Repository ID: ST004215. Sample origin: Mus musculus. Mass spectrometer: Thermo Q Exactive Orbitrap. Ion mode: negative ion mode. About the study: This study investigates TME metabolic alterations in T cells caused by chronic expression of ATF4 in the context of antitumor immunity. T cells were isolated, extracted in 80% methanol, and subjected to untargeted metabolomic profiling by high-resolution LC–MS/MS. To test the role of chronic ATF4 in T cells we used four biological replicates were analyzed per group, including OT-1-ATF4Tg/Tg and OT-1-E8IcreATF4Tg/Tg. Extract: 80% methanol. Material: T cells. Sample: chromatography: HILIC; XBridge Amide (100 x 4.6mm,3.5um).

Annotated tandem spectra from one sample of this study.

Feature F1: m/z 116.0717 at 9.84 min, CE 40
59.0137 100 C2H3O2- (loss of C3H7N)
72.0092 40 C2H2NO2- (loss of C3H8)
74.0248 53 C2H4NO2- (loss of C3H6)
Annotation: The ion is C5H10NO2-. Confidence 1.00.

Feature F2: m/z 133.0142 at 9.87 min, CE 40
71.0139 43 C3H3O2- (loss of CH2O3)
72.9931 8 C2HO3- (loss of C2H4O2)
87.0090 3
89.0248 7 C3H5O3- (loss of CO2)
115.0037 100 C4H3O4- (loss of H2O)
133.0143 37 precursor
Annotation: The ion is C4H5O5-. Confidence 1.00.

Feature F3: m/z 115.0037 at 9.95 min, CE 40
71.0139 100 C3H3O2- (loss of CO2)
71.0503 14
80.9732 11
115.0036 21 precursor
Annotation: C4H3O4-; most likely C4H4O4 as [M-H]-. No structure assigned. Confidence 0.93.
Candidates for C4H4O4 [M-H]-, with the chance of each: Fumaric acid, O=C(O)C=CC(=O)O, p=0.43; 3-hydroxy-4-oxobut-2-enoic acid, O=CC(O)=CC(=O)O, p=0.06; 2-methyl-3-oxooxirane-2-carboxylic acid, CC1(C(=O)O)OC1=O, p=0.05; none of these, p=0.46

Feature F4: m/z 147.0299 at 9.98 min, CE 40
57.0344 16 C3H5O- (loss of C2H2O4)
59.0138 39 C2H3O2- (loss of C3H4O3)
70.0300 38
71.0505 8
72.0457 6
85.0298 41 C4H5O2- (loss of CH2O3)
86.0252 7
87.0092 5 C3H3O3- (loss of C2H4O2)
88.0407 11
100.0401 9
101.0244 28 C4H5O3- (loss of CH2O2)
103.0400 37 C4H7O3- (loss of CO2)
107.0163 4
120.0666 42
129.0195 100 C5H5O4- (loss of H2O)
147.0303 19 precursor
Annotation: The ion is C5H7O5-. Confidence 1.00.

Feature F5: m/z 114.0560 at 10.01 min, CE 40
63.8984 2
66.0351 2 C4H4N- (loss of CH4O2)
71.0139 15 C3H3O2- (loss of C2H5N)
84.1062 2
86.0247 2 C3H4NO2- (loss of C2H4)
86.0432 2
107.8909 2
114.0561 100 precursor
Annotation: C5H8NO2-; most likely C5H9NO2 as [M-H]-. No structure assigned. Confidence 0.94.
Candidates for C5H9NO2 [M-H]-, with the chance of each: 3-aminocyclobutane-1-carboxylic acid, NC1CC(C(=O)O)C1, p=0.09; 4-methylazetidine-2-carboxylic acid, CC1CC(C(=O)O)N1, p=0.05; 1-methylazetidine-2-carboxylic acid, CN1CCC1C(=O)O, p=0.04; 2-aminocyclobutane-1-carboxylic acid, NC1CCC1C(=O)O, p=0.04; none of these, p=0.78

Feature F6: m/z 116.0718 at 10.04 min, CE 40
59.0137 98 C2H3O2- (loss of C3H7N)
72.0092 72 C2H2NO2- (loss of C3H8)
74.0249 100 C2H4NO2- (loss of C3H6)
Annotation: The ion is C5H10NO2-. Confidence 1.00.

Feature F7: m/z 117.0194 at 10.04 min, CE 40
59.0137 11 C2H3O2- (loss of C2H2O2)
71.0502 7
72.0092 19
73.0296 100 C3H5O2- (loss of CO2)
74.0249 27
75.0087 8 C2H3O3- (loss of C2H2O)
99.0089 8 C4H3O3- (loss of H2O)
117.0194 28 precursor
Annotation: The ion is C4H5O4-. Confidence 1.00.

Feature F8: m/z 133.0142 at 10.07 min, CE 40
71.0139 49 C3H3O2- (loss of CH2O3)
72.9931 11 C2HO3- (loss of C2H4O2)
89.0248 7 C3H5O3- (loss of CO2)
115.0037 100 C4H3O4- (loss of H2O)
116.9088 4
133.0144 47 precursor
Annotation: The ion is C4H5O5-. Class: Hydroxy acids and derivatives. Confidence 1.00.

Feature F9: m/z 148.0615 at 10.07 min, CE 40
65.9417 5
70.0299 88 C3H4NO- (loss of C2H6O3)
72.0093 5 C2H2NO2- (loss of C3H8O2)
72.0456 28 C3H6NO- (loss of C2H4O3)
86.0252 12 C3H4NO2- (loss of C2H6O2)
88.0407 18 C3H6NO2- (loss of C2H4O2)
100.0405 11 C4H6NO2- (loss of CH4O2)
120.0666 100 C4H10NO3- (loss of CO)
130.0508 14 C5H8NO3- (loss of H2O)
139.0875 5
148.0617 13 precursor
Annotation: The ion is C5H10NO4-. Confidence 1.00.

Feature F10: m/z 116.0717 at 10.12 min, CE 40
62.9227 2
73.0295 4 C3H5O2- (loss of C2H5N)
74.0249 6 C2H4NO2- (loss of C3H6)
116.0717 100 precursor
Annotation: The ion is C5H10NO2-. Confidence 0.99.

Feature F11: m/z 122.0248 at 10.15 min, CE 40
75.0167 3
78.0351 100 C5H4N- (loss of CO2)
94.0299 4
122.0248 31 precursor
Annotation: C6H4NO2-; most likely C6H5NO2 as [M-H]-. No structure assigned. Confidence 0.98.
Candidates for C6H5NO2 [M-H]-, with the chance of each: nicotinic acid, O=C(O)c1cccnc1, p=0.36; Isonicotinic acid, O=C(O)c1ccncc1, p=0.07; none of these, p=0.57

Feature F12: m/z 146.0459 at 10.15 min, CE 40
74.0250 3
102.0560 100 C4H8NO2- (loss of CO2)
128.0355 54 C5H6NO3- (loss of H2O)
129.0195 3
146.0458 29 precursor
Annotation: The ion is C5H8NO4-. Class: Carboxylic acids and derivatives. Confidence 1.00.

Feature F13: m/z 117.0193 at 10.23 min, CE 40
55.8902 2
59.0137 15 C2H3O2- (loss of C2H2O2)
59.9392 2
71.0502 10
72.0091 8
73.0296 100 C3H5O2- (loss of CO2)
74.0249 16
75.0089 8 C2H3O3- (loss of C2H2O)
99.0089 10 C4H3O3- (loss of H2O)
117.0193 28 precursor
Annotation: The ion is C4H5O4-. Confidence 1.00.

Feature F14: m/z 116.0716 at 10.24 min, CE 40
59.0137 100 C2H3O2- (loss of C3H7N)
72.0091 34 C2H2NO2- (loss of C3H8)
74.0248 45 C2H4NO2- (loss of C3H6)
Annotation: The ion is C5H10NO2-. Confidence 1.00.

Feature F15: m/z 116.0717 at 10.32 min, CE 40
73.0296 4 C3H5O2- (loss of C2H5N)
74.0247 3 C2H4NO2- (loss of C3H6)
79.9464 2
108.0327 3
116.0717 100 precursor
Annotation: The ion is C5H10NO2-. Confidence 0.98.

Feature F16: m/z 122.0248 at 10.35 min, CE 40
58.0437 3
78.0351 100 C5H4N- (loss of CO2)
90.9300 4
94.0301 3
122.0247 26 precursor
Annotation: C6H4NO2-; most likely C6H5NO2 as [M-H]-. No structure assigned. Confidence 0.99.
Candidates for C6H5NO2 [M-H]-, with the chance of each: nicotinic acid, O=C(O)c1cccnc1, p=0.18; Isonicotinic acid, O=C(O)c1ccncc1, p=0.10; none of these, p=0.72

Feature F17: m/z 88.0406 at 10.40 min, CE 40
59.0137 3 C2H3O2- (loss of CH3N)
71.0138 4 C3H3O2- (loss of NH3)
88.0406 100 precursor
Annotation: The ion is C3H6NO2-. Possibly formed in the source. Confidence 0.99.

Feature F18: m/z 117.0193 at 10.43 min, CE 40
59.0137 10 C2H3O2- (loss of C2H2O2)
71.0502 8
72.0093 5
73.0296 100 C3H5O2- (loss of CO2)
74.0249 11
75.0089 9 C2H3O3- (loss of C2H2O)
89.0247 2
99.0086 7 C4H3O3- (loss of H2O)
117.0193 31 precursor
Annotation: The ion is C4H5O4-. Confidence 1.00.

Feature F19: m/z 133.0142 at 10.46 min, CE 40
71.0139 32 C3H3O2- (loss of CH2O3)
72.9932 10 C2HO3- (loss of C2H4O2)
87.0092 3
89.0246 5 C3H5O3- (loss of CO2)
104.1139 3
115.0037 100 C4H3O4- (loss of H2O)
133.0143 37 precursor
Annotation: The ion is C4H5O5-. Confidence 1.00.

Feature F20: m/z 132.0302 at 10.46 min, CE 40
71.0139 40 C3H3O2- (loss of CH3NO2)
72.9932 9 C2HO3- (loss of C2H5NO)
88.0406 12 C3H6NO2- (loss of CO2)
89.0246 6 C3H5O3- (loss of HNCO)
115.0037 100 C4H3O4- (loss of NH3)
132.0303 7 precursor
Annotation: C4H7NO4, seen as [M-H]-; assigned to Aspartic acid, NC(CC(=O)O)C(=O)O. Class: Carboxylic acids and derivatives. Confidence 0.95.
Candidates for C4H7NO4 [M-H]-, with the chance of each: Aspartic acid, NC(CC(=O)O)C(=O)O, p=0.95; none of these, p=0.05

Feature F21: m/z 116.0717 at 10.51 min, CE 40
59.0692 2
73.0295 4 C3H5O2- (loss of C2H5N)
74.0247 7 C2H4NO2- (loss of C3H6)
92.8764 3
116.0717 100 precursor
Annotation: The ion is C5H10NO2-. Confidence 1.00.

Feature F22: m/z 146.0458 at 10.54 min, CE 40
76.0255 3
92.1087 3
98.9503 3
102.0560 100 C4H8NO2- (loss of CO2)
103.0592 3
128.0355 54 C5H6NO3- (loss of H2O)
146.0460 27 precursor
Annotation: The ion is C5H8NO4-. Class: Carboxylic acids and derivatives. Confidence 1.00.

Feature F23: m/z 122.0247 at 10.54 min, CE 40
78.0351 100 C5H4N- (loss of CO2)
106.1185 4
113.9798 4
116.9203 4
122.0248 32 precursor
Annotation: C6H4NO2-; most likely C6H5NO2 as [M-H]-. No structure assigned. Confidence 0.98.
Candidates for C6H5NO2 [M-H]-, with the chance of each: nicotinic acid, O=C(O)c1cccnc1, p=0.41; Isonicotinic acid, O=C(O)c1ccncc1, p=0.13; 5-cyanopenta-2,4-dienoic acid, N#CC=CC=CC(=O)O, p=0.04; none of these, p=0.42

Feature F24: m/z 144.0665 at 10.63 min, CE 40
58.0296 8 C2H4NO- (loss of C4H6O2)
74.0249 7 C2H4NO2- (loss of C4H6O)
83.0504 10 C5H7O- (loss of CH3NO2)
84.0457 17 C4H6NO- (loss of C2H4O2)
91.9365 6
99.0569 7
101.0609 15 C5H9O2- (loss of HNCO)
101.0719 14
102.0559 100 C4H8NO2- (loss of C2H2O)
109.0407 32
127.0515 51
128.0354 75 C5H6NO3- (loss of CH4)
Annotation: The ion is C6H10NO3-. Confidence 0.97.

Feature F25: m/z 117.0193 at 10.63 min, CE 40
59.0136 6 C2H3O2- (loss of C2H2O2)
71.0502 9
72.0092 3
73.0296 100 C3H5O2- (loss of CO2)
74.0248 10
74.0327 2
75.0088 8 C2H3O3- (loss of C2H2O)
99.0086 7 C4H3O3- (loss of H2O)
117.0193 29 precursor
Annotation: The ion is C4H5O4-. Confidence 1.00.

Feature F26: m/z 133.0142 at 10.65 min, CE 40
71.0139 33 C3H3O2- (loss of CH2O3)
72.9932 9 C2HO3- (loss of C2H4O2)
89.0245 7 C3H5O3- (loss of CO2)
115.0036 100 C4H3O4- (loss of H2O)
122.9482 2
133.0142 31 precursor
Annotation: The ion is C4H5O5-. Confidence 1.00.

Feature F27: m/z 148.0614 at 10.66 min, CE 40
59.0136 5 C2H3O2- (loss of C3H7NO2)
70.0298 61 C3H4NO- (loss of C2H6O3)
72.0456 22 C3H6NO- (loss of C2H4O3)
86.0249 12 C3H4NO2- (loss of C2H6O2)
87.0089 4 C3H3O3- (loss of C2H7NO)
88.0404 16 C3H6NO2- (loss of C2H4O2)
88.8710 4
100.0405 11 C4H6NO2- (loss of CH4O2)
120.0666 100 C4H10NO3- (loss of CO)
120.9710 3
130.0508 6 C5H8NO3- (loss of H2O)
148.0616 13 precursor
Annotation: The ion is C5H10NO4-. Confidence 1.00.

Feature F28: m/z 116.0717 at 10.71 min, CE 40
73.0295 4 C3H5O2- (loss of C2H5N)
74.0247 5 C2H4NO2- (loss of C3H6)
84.9928 2
85.8965 2
116.0717 100 precursor
Annotation: The ion is C5H10NO2-. Confidence 0.99.

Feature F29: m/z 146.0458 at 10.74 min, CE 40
57.0344 2
59.0136 6 C2H3O2- (loss of C3H5NO2)
70.0299 2
71.0500 3
74.0247 5 C2H4NO2- (loss of C3H4O2)
84.0456 3
85.0297 5 C4H5O2- (loss of CH3NO2)
86.0658 2
101.0245 4
102.0560 100 C4H8NO2- (loss of CO2)
103.0404 2
118.0290 3
128.0354 48 C5H6NO3- (loss of H2O)
129.0195 8 C5H5O4- (loss of NH3)
146.0457 32 precursor
Annotation: The ion is C5H8NO4-. Confidence 1.00.
